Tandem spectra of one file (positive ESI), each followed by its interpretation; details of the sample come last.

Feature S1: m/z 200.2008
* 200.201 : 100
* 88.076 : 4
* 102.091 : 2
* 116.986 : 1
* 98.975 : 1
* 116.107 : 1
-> Ion C12H26NO+, likely [M+H]+ of C12H25NO; structure open.
Peaks:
- 88.076 C4H10NO+
- 102.091 C5H12NO+
- 116.107 C6H14NO+
- 200.201 C12H26NO+ (precursor)
Chance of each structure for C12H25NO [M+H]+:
- Dodecanamide, CCCCCCCCCCCC(N)=O: 0.47
- N-decylacetamide, CCCCCCCCCCNC(C)=O: 0.05
- N-octylbutanamide, CCCCCCCCNC(=O)CCC: 0.03
- something else: 0.45

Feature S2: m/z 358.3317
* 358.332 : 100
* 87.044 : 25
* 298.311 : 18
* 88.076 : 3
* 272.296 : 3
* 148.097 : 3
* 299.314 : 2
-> Ion formula probably C21H44NO3+.
Peaks:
- 87.044 C4H7O2+
- 88.076 C4H10NO+
- 148.097 C6H14NO3+
- 272.296 C17H38NO+
- 298.311 C19H40NO+
- 358.332 C21H44NO3+ (precursor)
Chance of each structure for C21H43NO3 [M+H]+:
- CCCCCCCCCCCCCCCN(CCO)CCOC(C)=O (in silico): 0.10
- something else: 0.90

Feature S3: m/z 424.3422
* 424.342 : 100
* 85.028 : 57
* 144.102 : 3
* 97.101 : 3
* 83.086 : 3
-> Ion formula C25H46NO4+; adduct and structure open. Likely class: Fatty Acyls.
Peaks:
- 83.086 C6H11+
- 85.028 C4H5O2+
- 97.101 C7H13+
- 144.102 C7H14NO2+
- 424.342 C25H46NO4+ (precursor)

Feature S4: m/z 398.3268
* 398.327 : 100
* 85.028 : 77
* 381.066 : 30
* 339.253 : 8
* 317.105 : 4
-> Level 3: CAR 16:1 | C23H43NO4 | [M+H]+.
Peaks:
- 85.028 C4H5O2+
- 339.253 C20H35O4+
- 398.327 C23H44NO4+ (precursor)

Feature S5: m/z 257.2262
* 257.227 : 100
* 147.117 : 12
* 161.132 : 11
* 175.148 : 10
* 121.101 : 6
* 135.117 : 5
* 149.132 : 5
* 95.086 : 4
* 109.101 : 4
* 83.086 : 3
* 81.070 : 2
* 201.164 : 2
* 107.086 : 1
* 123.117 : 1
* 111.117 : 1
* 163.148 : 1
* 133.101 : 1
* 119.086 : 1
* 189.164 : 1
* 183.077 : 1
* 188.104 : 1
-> Ion formula C19H29+; adduct and structure open.
Peaks:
- 81.070 C6H9+
- 83.086 C6H11+
- 95.086 C7H11+
- 107.086 C8H11+
- 109.101 C8H13+
- 111.117 C8H15+
- 119.086 C9H11+
- 121.101 C9H13+
- 123.117 C9H15+
- 133.101 C10H13+
- 135.117 C10H15+
- 147.117 C11H15+
- 149.132 C11H17+
- 161.132 C12H17+
- 163.148 C12H19+
- 175.148 C13H19+
- 189.164 C14H21+
- 201.164 C15H21+
- 257.227 C19H29+ (precursor)
Chance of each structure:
- Androstane-3,17-diol, CC12CCC3C(CCC4CC(O)CCC43C)C1CCC2O as [M+H-2H2O]+: 0.17
- CC12CCCC1C1CC=C3CC(O)CCC3(C)C1CC2 as [M+H-H2O]+: 0.09
- CC12CCCC=C1CCC1C2CCC2(C)C(O)CCC12 as [M+H-H2O]+: 0.09
- something else: 0.65
